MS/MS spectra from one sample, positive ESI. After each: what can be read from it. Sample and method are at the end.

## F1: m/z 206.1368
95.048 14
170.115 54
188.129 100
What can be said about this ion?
Ion C9H20NO4+, likely [M+H]+ of C9H19NO4; structure open. Confidence 0.97. Elutes at 166 s.
Chance of each structure for C9H19NO4 [M+H]+: Dexpanthenol, CC(C)(CO)C(O)C(=O)NCCCO, p=15%; something else, p=85%
Peak formulas, by exact mass: 95.048 C6H7O+; 188.129 C9H18NO3+ loss of H2O

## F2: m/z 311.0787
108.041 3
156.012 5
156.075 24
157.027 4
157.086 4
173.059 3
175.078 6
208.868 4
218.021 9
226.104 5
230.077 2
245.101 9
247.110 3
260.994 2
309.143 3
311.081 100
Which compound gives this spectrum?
Tentative: Sulfadimethoxine (C12H14N4O4S, [M+H]+), COc1cc(NS(=O)(=O)c2ccc(N)cc2)nc(OC)n1, or a close isomer. Elutes at 210 s.
Peak formulas, by exact mass: 156.012 C6H6NO2S+; 156.075 C6H10N3O2+; 245.101 C12H13N4O2+ loss of H2O2S; 311.081 C12H15N4O4S+ precursor

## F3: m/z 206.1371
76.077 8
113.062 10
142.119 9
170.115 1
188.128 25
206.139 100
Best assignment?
Ion C9H20NO4+, likely [M+H]+ of C9H19NO4; structure open. Confidence 0.95. Elutes at 213 s.
Chance of each structure for C9H19NO4 [M+H]+: Dexpanthenol, CC(C)(CO)C(O)C(=O)NCCCO, p=30%; CC(O)CNC(=O)C(O)C(C)(C)CO (in silico), p=3%; something else, p=67%
Peak formulas, by exact mass: 76.077 C3H10NO+; 188.128 C9H18NO3+ loss of H2O; 206.139 C9H20NO4+ precursor

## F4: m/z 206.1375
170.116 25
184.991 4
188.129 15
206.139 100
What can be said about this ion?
Composition C9H20NO4+; not identified further. Confidence 1.00. Elutes at 309 s.
Chance of each structure for C9H19NO4 [M+H]+: Dexpanthenol, CC(C)(CO)C(O)C(=O)NCCCO, p=7%; CCCC(O)C1NC(CO)C(O)C1O, p=7%; 2-propylazepane-3,4,5,6-tetrol, CCCC1NCC(O)C(O)C(O)C1O, p=7%; 2-(hydroxymethyl)-6-propylpiperidine-3,4,5-triol, CCCC1NC(CO)C(O)C(O)C1O, p=6%; something else, p=73%
Peak formulas, by exact mass: 170.116 C9H16NO2+ loss of 2 H2O; 188.129 C9H18NO3+ loss of H2O; 206.139 C9H20NO4+ precursor

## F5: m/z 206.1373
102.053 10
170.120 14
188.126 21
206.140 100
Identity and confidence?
C9H19NO4, seen as [M+H]+; assigned to Dexpanthenol, CC(C)(CO)C(O)C(=O)NCCCO. Likely class: Fatty Acyls. Confidence 0.93. Elutes at 341 s.
Chance of each structure for C9H19NO4 [M+H]+: Dexpanthenol, CC(C)(CO)C(O)C(=O)NCCCO, p=93%; something else, p=7%
Peak formulas, by exact mass: 102.053 C4H8NO2+; 188.126 C9H18NO3+ loss of H2O; 206.140 C9H20NO4+ precursor

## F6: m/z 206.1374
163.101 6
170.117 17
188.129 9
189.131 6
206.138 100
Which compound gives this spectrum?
Composition C9H20NO4+; not identified further. Confidence 0.99. Elutes at 343 s.
Chance of each structure for C9H19NO4 [M+H]+: Dexpanthenol, CC(C)(CO)C(O)C(=O)NCCCO, p=7%; 2-propylazepane-3,4,5,6-tetrol, CCCC1NCC(O)C(O)C(O)C1O, p=7%; CCCC(O)C1NC(CO)C(O)C1O, p=7%; 2-(hydroxymethyl)-6-propylpiperidine-3,4,5-triol, CCCC1NC(CO)C(O)C(O)C1O, p=7%; something else, p=72%
Peak formulas, by exact mass: 170.117 C9H16NO2+ loss of 2 H2O; 188.129 C9H18NO3+ loss of H2O; 206.138 C9H20NO4+ precursor

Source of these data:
MS platform: maXis
Run type: blank
Title: skin swabs
Repository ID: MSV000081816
